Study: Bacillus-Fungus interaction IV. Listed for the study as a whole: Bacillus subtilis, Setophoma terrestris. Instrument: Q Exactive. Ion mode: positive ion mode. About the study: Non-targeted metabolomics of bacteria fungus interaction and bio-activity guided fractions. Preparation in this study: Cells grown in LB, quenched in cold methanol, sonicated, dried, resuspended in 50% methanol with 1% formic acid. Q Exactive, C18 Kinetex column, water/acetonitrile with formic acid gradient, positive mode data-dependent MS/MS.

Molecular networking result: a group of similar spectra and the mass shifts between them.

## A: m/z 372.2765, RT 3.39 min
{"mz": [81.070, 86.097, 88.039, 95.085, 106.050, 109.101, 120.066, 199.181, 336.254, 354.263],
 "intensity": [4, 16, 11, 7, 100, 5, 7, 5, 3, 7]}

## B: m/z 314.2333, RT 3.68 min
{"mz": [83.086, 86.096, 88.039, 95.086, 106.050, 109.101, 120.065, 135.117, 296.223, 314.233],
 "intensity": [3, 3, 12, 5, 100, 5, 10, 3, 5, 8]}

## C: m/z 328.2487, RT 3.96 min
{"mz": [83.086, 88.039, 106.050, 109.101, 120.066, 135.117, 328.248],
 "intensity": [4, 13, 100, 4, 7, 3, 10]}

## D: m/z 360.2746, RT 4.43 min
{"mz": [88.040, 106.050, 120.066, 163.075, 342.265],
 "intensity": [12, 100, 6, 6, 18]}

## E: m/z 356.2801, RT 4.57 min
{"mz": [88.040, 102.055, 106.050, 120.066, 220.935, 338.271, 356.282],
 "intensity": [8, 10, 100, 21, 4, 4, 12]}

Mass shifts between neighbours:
B to E: +42.047, +C3H6
B to C: +14.015, +CH2
B to D: +46.041, +C2H6O
B to A: +58.043, +C3H6O

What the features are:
E: [M+H]+ of FA 17:1 amide of serine, C20H37NO4.
B: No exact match. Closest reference: Ser-C13:0, CCCCCCCCCCCCC(=O)NC(CO)C(=O)O ([M+H]+ 302.2326), shifted by +12.0000 (+C). Likely C17H31NO4, observed as [M+H]+. The link is tentative.
C: C18H34NO4+; most likely C18H33NO4 as [M+H]+. No structure assigned. Likely class: Carboxylic acids and derivatives.
D: C19H38NO5+; most likely C19H37NO5 as [M+H]+. No structure assigned. Likely class: Carboxylic acids and derivatives.
A: C20H38NO5+; most likely C20H37NO5 as [M+H]+. No structure assigned. Likely class: Carboxylic acids and derivatives.
